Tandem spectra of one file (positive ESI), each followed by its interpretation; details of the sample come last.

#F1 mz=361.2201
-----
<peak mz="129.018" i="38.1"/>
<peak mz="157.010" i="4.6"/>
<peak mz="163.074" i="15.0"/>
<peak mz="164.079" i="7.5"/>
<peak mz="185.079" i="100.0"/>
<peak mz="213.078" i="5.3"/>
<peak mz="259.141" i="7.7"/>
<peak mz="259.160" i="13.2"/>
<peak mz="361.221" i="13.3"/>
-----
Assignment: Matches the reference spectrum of Tributyl citrate. Formula C18H32O7, ion [M+H]+, structure CCCCOC(=O)CC(O)(CC(=O)OCCCC)C(=O)OCCCC. Belongs to Organic acids and derivatives / Carboxylic acids and derivatives. Observed at 22.2 min.
Peak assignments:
- m/z 361.221 C18H33O7+ precursor
- m/z 129.018 C5H5O4+

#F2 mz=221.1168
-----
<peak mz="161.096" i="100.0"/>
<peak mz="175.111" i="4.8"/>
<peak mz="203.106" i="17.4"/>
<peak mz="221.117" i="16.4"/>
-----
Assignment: Composition C13H17O3+; not identified further. Observed at 21.9 min.
Peak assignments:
- m/z 221.117 C13H17O3+ precursor
- m/z 203.106 C13H15O2+ (loss of H2O)
- m/z 175.111 C12H15O+ (loss of CH2O2)
- m/z 161.096 C11H13O+ (loss of C2H4O2)

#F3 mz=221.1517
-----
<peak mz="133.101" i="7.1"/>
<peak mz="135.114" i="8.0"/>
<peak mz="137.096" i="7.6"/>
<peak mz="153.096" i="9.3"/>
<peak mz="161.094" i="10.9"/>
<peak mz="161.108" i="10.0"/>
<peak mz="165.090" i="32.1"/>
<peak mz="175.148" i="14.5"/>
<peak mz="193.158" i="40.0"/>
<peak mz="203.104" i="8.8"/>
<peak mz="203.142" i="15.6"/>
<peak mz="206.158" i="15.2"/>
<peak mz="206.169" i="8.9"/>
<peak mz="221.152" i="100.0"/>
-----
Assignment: Composition C14H21O2+; not identified further. Observed at 26.1 min.
Peak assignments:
- m/z 221.152 C14H21O2+ precursor
- m/z 203.142 C14H19O+ (loss of H2O)
- m/z 193.158 C13H21O+ (loss of CO)
- m/z 175.148 C13H19+ (loss of CH2O2)
- m/z 165.090 C10H13O2+ (loss of C4H8)
- m/z 137.096 C9H13O+ (loss of C5H8O)
- m/z 133.101 C10H13+ (loss of C4H8O2)

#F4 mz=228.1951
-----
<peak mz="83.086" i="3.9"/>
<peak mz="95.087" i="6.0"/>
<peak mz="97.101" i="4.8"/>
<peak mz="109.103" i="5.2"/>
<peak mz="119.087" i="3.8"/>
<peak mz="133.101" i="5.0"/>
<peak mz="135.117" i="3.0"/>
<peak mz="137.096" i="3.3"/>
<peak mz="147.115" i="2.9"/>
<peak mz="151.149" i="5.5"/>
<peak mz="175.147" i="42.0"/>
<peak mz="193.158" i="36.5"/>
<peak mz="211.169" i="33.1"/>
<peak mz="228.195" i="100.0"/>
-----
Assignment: Composition C13H26NO2+; not identified further. Likely class: Fatty Acyls. Observed at 24.7 min.
Peak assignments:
- m/z 228.195 C13H26NO2+ precursor
- m/z 211.169 C13H23O2+ (loss of NH3)
- m/z 193.158 C13H21O+ (loss of H2O + NH3)
- m/z 175.147 C13H19+ (loss of 2 H2O + NH3)
- m/z 151.149 C11H19+ (loss of C2H7NO2)
- m/z 135.117 C10H15+ (loss of C3H11NO2)
- m/z 133.101 C10H13+ (loss of C3H13NO2)
- m/z 97.101 C7H13+ (loss of C6H13NO2)
- m/z 95.087 C7H11+ (loss of C6H15NO2)
- m/z 83.086 C6H11+ (loss of C7H15NO2)

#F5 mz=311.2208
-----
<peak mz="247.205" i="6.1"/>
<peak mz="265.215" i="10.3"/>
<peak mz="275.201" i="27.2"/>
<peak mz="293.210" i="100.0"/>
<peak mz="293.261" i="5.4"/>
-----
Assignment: C18H31O4+; most likely C18H30O4 as [M+H]+. No structure assigned. Observed at 20.3 min.
Peak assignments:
- m/z 293.210 C18H29O3+ (loss of H2O)
- m/z 275.201 C18H27O2+ (loss of 2 H2O)
- m/z 265.215 C17H29O2+ (loss of CH2O2)
- m/z 247.205 C17H27O+ (loss of CH2O2 + H2O)

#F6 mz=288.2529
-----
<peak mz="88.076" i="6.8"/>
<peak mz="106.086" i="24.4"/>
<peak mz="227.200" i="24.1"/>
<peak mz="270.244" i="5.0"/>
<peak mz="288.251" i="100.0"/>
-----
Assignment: [M+H]+ of C16H33NO3: Lauryl diethanolamide, CCCCCCCCCCCC(=O)N(CCO)CCO, or an isomer much like it. Likely class: Fatty Acyls. Observed at 19.3 min.
Ranked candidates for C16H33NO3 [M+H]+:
- Lauryl diethanolamide, CCCCCCCCCCCC(=O)N(CCO)CCO (0.16)
- something else (0.84)
Peak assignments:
- m/z 288.251 C16H34NO3+ precursor
- m/z 270.244 C16H32NO2+ (loss of H2O)
- m/z 227.200 C14H27O2+ (loss of C2H7NO)
- m/z 106.086 C4H12NO2+ (loss of C12H22O)
- m/z 88.076 C4H10NO+

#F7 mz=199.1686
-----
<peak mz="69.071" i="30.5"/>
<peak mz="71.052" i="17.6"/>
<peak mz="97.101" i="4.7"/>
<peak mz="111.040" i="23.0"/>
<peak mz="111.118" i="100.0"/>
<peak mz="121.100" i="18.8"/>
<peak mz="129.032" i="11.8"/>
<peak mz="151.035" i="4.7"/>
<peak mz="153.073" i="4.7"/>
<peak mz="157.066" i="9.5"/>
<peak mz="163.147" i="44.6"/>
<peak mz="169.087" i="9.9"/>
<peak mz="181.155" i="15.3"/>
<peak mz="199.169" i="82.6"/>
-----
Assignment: Composition C12H23O2+; not identified further. Observed at 20.3 min.
Peak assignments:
- m/z 199.169 C12H23O2+ precursor
- m/z 163.147 C12H19+ (loss of 2 H2O)
- m/z 121.100 C9H13+ (loss of C3H10O2)
- m/z 111.118 C8H15+ (loss of C4H8O2)
- m/z 97.101 C7H13+ (loss of C5H10O2)
- m/z 69.071 C5H9+ (loss of C7H14O2)

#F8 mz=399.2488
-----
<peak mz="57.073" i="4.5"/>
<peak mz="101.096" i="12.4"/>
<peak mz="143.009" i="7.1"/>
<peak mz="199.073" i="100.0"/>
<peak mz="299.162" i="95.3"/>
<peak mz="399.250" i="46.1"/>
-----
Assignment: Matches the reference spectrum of Tri(butoxyethyl)phosphate. Formula C18H39O7P, ion [M+H]+, structure CCCCOCCOP(=O)(OCCOCCCC)OCCOCCCC. Compound class: Organic phosphoric acids and derivatives. Observed at 21.6 min.
Peak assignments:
- m/z 399.250 C18H40O7P+ precursor
- m/z 299.162 C12H28O6P+ from *OP(=O)(OCCOCCCC)OCCOCCCC
- m/z 199.073 C6H16O5P+
- m/z 101.096 C6H13O+ from *CCOCCCC

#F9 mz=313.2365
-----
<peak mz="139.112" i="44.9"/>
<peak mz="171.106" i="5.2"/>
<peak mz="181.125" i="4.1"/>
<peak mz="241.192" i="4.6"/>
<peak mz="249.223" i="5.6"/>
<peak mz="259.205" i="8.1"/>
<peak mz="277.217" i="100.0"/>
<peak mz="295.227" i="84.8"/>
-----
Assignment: Composition C18H33O4+; not identified further. Another ion of the same compound would help confirm this. Observed at 20.4 min.
Peak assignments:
- m/z 295.227 C18H31O3+ (loss of H2O)
- m/z 277.217 C18H29O2+ (loss of 2 H2O)
- m/z 259.205 C18H27O+ (loss of 3 H2O)
- m/z 249.223 C17H29O+ (loss of CH2O2 + H2O)
- m/z 139.112 C9H15O+ (loss of C9H18O3)

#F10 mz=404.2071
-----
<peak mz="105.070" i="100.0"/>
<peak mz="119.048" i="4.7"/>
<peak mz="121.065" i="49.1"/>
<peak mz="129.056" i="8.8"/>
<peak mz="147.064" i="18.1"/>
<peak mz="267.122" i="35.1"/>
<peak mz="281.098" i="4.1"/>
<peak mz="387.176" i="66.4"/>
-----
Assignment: C22H30NO6+; most likely C22H26O6 as [M+NH4]+. No structure assigned. Observed at 18.8 min.
Ranked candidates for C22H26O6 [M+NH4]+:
- Cc1ccc(C2OC3COC(c4ccc(C)cc4)OC3C(C(O)CO)O2)cc1 (0.47)
- Cc1cccc(C2OC3COC(c4cccc(C)c4)OC3C(C(O)CO)O2)c1 (0.06)
- Cc1ccccc1C1OC2COC(c3ccccc3C)OC2C(C(O)CO)O1 (0.05)
- Cc1ccc(C2OCC(C3OC(c4ccc(C)cc4)OC3C(O)CO)O2)cc1 (0.04)
- something else (0.38)
Peak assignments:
- m/z 267.122 C14H19O5+ (loss of C8H11NO)
- m/z 147.064 C6H11O4+
- m/z 129.056 C6H9O3+
- m/z 121.065 C8H9O+
- m/z 119.048 C8H7O+
- m/z 105.070 C8H9+

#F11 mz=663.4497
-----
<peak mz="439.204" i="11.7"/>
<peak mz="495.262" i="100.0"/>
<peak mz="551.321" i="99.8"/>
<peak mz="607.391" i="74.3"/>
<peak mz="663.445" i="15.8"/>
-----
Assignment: Tris(2,4-di-tert-butylphenyl)phosphate, C42H63O4P, [M+H]+, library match (level 2). SMILES CC(C)(C)c1ccc(OP(=O)(Oc2ccc(C(C)(C)C)cc2C(C)(C)C)Oc2ccc(C(C)(C)C)cc2C(C)(C)C)c(C(C)(C)C)c1. Compound class: Organic acids and derivatives > Organic phosphoric acids and derivatives. Observed at 29.1 min.
Peak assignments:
- m/z 607.391 C38H56O4P+ (loss of C4H8)
- m/z 495.262 C30H40O4P+ (loss of C12H24)
- m/z 439.204 C26H32O4P+

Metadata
MS platform: TripleTOF 5600
Run type: pooled QC
Method: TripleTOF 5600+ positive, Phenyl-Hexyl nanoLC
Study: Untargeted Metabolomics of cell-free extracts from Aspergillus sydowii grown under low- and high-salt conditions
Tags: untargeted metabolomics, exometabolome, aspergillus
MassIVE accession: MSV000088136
